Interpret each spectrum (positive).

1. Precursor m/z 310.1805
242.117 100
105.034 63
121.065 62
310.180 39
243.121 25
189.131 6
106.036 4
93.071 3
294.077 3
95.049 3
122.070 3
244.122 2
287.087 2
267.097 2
Composition C20H24NO2+; not identified further. Retention time: 6.6 min.
Peak formulas, by exact mass: m/z 105.034 C7H5O+; m/z 121.065 C8H9O+; m/z 242.117 C15H16NO2+; m/z 310.180 C20H24NO2+ (precursor)

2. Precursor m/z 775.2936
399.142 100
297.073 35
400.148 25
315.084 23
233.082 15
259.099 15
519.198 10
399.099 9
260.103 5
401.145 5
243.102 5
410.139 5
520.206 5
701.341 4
Composition C40H48NaO14+; not identified further. Class: Coumarins and derivatives. Retention time: 6.5 min.
Peak formulas, by exact mass: m/z 243.102 C15H15O3+; m/z 315.084 C15H16NaO6+; m/z 399.142 C20H24NaO7+

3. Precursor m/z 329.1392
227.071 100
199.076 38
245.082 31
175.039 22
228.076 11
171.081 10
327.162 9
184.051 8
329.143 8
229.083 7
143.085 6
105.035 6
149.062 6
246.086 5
Composition C19H21O5+; not identified further. Retention time: 6.6 min.
Ranked candidates for C19H22O6 [M+H-H2O]+: CC(C)CC(=O)OC1C(O)c2c(ccc3ccc(=O)oc23)OC1(C)C: 8%; CC(C)CC(=O)OC1c2c(ccc3ccc(=O)oc23)OC(C)(C)C1O: 5%; something else: 87%
Peak formulas, by exact mass: m/z 143.085 C11H11+; m/z 171.081 C12H11O+; m/z 175.039 C10H7O3+; m/z 199.076 C13H11O2+; m/z 227.071 C14H11O3+; m/z 245.082 C14H13O4+; m/z 329.143 C19H21O5+ (precursor)

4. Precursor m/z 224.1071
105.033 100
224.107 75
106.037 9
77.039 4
Composition C15H14NO+; not identified further. Retention time: 6.3 min.
Peak formulas, by exact mass: m/z 105.033 C7H5O+; m/z 224.107 C15H14NO+ (precursor)

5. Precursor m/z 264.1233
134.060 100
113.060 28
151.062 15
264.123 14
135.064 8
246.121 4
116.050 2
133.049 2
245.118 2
C14H18NO4+; most likely C14H17NO4 as [M+H]+. No structure assigned. Retention time: 6.7 min.
Peak formulas, by exact mass: m/z 113.060 C6H9O2+; m/z 134.060 C8H8NO+; m/z 151.062 C8H9NO2+•; m/z 264.123 C14H18NO4+ (precursor)

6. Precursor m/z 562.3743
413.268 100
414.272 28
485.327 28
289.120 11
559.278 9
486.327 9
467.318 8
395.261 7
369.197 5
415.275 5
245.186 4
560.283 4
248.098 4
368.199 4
C32H52NO7+; most likely C32H48O7 as [M+NH4]+. No structure assigned. Retention time: 6.7 min.
Peak formulas, by exact mass: m/z 413.268 C26H37O4+; m/z 485.327 C30H45O5+

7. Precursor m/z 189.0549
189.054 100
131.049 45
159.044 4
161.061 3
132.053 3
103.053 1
Composition C11H9O3+; not identified further. Retention time: 6.4 min.
Ranked candidates for C11H10O4 [M+H-H2O]+: 8-(hydroxymethyl)-7-methoxy-2H-chromen-2-one, COc1ccc2ccc(=O)oc2c1CO: 11%; something else: 89%
Peak formulas, by exact mass: m/z 131.049 C9H7O+; m/z 159.044 C10H7O2+; m/z 189.054 C11H9O3+ (precursor)

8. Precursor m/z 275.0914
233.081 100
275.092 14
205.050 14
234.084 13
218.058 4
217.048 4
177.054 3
Composition C15H15O5+; not identified further. Retention time: 6.4 min.
Peak formulas, by exact mass: m/z 205.050 C11H9O4+; m/z 233.081 C13H13O4+; m/z 275.092 C15H15O5+ (precursor)

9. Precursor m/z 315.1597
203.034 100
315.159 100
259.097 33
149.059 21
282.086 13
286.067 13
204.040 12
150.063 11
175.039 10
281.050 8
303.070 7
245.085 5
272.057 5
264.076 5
C19H23O4+; most likely C19H22O4 as [M+H]+. No structure assigned. Retention time: 6.4 min.
Ranked candidates: Eriosemation, CC(C)=CCc1c(O)c(CC=C(C)C)c2occc(=O)c2c1O as [M+H]+: 29%; 6,8-dihydroxy-5,7-bis(3-methylbut-2-enyl)chromen-4-one, CC(C)=CCc1c(O)c(CC=C(C)C)c2c(=O)ccoc2c1O as [M+H]+: 7%; 6,7-dihydroxy-5,8-bis(3-methylbut-2-enyl)chromen-2-one, CC(C)=CCc1c(O)c(O)c(CC=C(C)C)c2oc(=O)ccc12 as [M+H]+: 7%; CC(C)=CCc1c(O)c(CCC(C)(C)O)c(O)c2c(=O)ccoc12 as [M+H-H2O]+: 5%; something else: 52%
Peak formulas, by exact mass: m/z 175.039 C10H7O3+; m/z 203.034 C11H7O4+; m/z 259.097 C15H15O4+; m/z 315.159 C19H23O4+ (precursor)

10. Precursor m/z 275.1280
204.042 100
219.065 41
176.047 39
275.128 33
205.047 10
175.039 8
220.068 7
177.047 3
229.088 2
C16H18O4, [M+H]+: O-Methylcedrelopsin or an isomer (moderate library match). COc1cc2ccc(=O)oc2c(CC=C(C)C)c1OC. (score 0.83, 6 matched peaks). Retention time: 6.3 min.
Peak formulas, by exact mass: m/z 176.047 C10H8O3+•; m/z 204.042 C11H8O4+•; m/z 219.065 C12H11O4+; m/z 275.128 C16H19O4+ (precursor)

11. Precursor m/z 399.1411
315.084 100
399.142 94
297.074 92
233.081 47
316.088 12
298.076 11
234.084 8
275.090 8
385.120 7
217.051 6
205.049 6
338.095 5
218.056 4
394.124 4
C20H24NaO7+; most likely C20H24O7 as [M+Na]+. No structure assigned. Class: Coumarins and derivatives. Retention time: 6.5 min.
Peak formulas, by exact mass: m/z 205.049 C11H9O4+; m/z 217.051 C12H9O4+; m/z 233.081 C13H13O4+; m/z 275.090 C13H16NaO5+; m/z 297.074 C15H14NaO5+; m/z 315.084 C15H16NaO6+; m/z 399.142 C20H24NaO7+ (precursor)

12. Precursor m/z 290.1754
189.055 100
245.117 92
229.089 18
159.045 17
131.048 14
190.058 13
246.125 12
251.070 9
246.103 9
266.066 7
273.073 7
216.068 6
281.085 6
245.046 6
Composition C17H24NO3+; not identified further. Retention time: 6.4 min.
Peak formulas, by exact mass: m/z 159.045 C10H7O2+; m/z 189.055 C11H9O3+; m/z 245.117 C15H17O3+; m/z 246.125 C15H18O3+•

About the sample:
Source: Citrus sinensis
Mass spectrometer: maXis 4G
Preparation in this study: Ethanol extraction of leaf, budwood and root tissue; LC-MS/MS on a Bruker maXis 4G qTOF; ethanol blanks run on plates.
Setting: orchard grove
Disease rating: 4
Strain: Valencia scion
Material: Roots
Health: Sick
Genotype: rootstock Swingle
Extract: ethanol
Title: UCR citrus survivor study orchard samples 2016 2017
